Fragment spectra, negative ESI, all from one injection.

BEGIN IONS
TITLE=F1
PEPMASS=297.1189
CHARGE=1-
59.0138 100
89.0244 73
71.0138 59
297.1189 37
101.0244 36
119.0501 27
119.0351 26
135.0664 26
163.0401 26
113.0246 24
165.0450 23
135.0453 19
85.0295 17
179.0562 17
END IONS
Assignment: The ion is C11H21O9-. Estimated probability 1.00. Collision energy 27.5.

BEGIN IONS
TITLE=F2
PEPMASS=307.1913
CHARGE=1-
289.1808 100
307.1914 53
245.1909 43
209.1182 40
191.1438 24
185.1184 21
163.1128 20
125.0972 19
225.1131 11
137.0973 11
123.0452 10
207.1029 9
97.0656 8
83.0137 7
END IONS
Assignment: The ion is C18H27O4-. Estimated probability 1.00. Collision energy 27.5.

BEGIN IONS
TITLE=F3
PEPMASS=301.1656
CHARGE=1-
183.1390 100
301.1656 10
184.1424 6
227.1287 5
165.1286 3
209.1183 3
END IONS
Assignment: Ion C15H25O6-, likely [M-H]- of C15H26O6; structure open. Estimated probability 0.99. Collision energy 27.5.

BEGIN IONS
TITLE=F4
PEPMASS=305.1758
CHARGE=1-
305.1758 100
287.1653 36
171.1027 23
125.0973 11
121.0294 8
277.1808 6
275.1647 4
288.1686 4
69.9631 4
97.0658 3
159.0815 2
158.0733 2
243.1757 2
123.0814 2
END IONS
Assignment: The ion is C18H25O4-. Estimated probability 1.00. Collision energy 27.5.

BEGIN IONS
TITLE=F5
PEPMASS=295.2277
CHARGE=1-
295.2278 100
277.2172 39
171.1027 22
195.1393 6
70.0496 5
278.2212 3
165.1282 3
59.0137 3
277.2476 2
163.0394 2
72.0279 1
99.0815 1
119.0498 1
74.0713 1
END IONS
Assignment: The ion is C18H31O3-. Likely class: Fatty Acyls. Estimated probability 1.00. Collision energy 27.5.

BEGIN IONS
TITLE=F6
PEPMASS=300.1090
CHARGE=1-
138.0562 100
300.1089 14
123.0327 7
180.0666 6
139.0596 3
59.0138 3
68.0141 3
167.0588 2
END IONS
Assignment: Ion C13H18NO7-, likely [M-H]- of C13H19NO7; structure open. Estimated probability 0.99. Collision energy 27.5.
Ranked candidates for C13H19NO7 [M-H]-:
- CCC1=C(C)C(=O)N(C2OC(CO)C(O)C(O)C2O)C1=O 33%
- other 67%

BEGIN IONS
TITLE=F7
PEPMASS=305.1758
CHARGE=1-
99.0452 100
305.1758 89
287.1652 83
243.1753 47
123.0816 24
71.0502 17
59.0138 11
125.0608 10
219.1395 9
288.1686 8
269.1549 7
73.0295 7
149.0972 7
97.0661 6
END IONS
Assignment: The ion is C18H25O4-. Estimated probability 1.00. Collision energy 27.5.

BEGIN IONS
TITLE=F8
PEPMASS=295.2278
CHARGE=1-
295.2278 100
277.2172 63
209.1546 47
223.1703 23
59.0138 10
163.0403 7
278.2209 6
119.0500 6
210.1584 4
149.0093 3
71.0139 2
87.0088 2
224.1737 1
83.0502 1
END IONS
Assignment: The ion is C18H31O3-. Likely class: Fatty Acyls. Estimated probability 1.00. Collision energy 27.5.

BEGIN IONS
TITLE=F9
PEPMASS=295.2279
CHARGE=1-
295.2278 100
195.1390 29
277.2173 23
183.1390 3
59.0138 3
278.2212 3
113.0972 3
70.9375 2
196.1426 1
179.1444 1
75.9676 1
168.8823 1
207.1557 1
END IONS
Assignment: The ion is C18H31O3-. Likely class: Fatty Acyls. Estimated probability 1.00. Collision energy 27.5.

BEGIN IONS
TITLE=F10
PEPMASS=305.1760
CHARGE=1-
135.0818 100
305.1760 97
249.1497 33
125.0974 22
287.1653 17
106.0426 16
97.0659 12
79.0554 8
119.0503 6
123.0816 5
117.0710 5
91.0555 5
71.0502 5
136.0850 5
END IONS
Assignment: The ion is C18H25O4-. Estimated probability 1.00. Collision energy 27.5.

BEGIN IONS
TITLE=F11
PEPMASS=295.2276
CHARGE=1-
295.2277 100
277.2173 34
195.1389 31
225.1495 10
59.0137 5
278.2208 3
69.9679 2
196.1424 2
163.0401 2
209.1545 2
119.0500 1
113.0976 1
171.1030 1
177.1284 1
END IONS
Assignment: The ion is C18H31O3-. Likely class: Fatty Acyls. Estimated probability 1.00. Collision energy 27.5.

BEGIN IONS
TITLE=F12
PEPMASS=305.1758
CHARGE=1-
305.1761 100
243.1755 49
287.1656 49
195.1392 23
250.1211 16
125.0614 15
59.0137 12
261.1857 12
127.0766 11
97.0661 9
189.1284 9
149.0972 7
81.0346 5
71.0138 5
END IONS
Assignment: The ion is C18H25O4-. Estimated probability 1.00. Collision energy 27.5.

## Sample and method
Study organism: Pterocarpus macrocarpus
Mass spectrometer: Q Exactive
Study: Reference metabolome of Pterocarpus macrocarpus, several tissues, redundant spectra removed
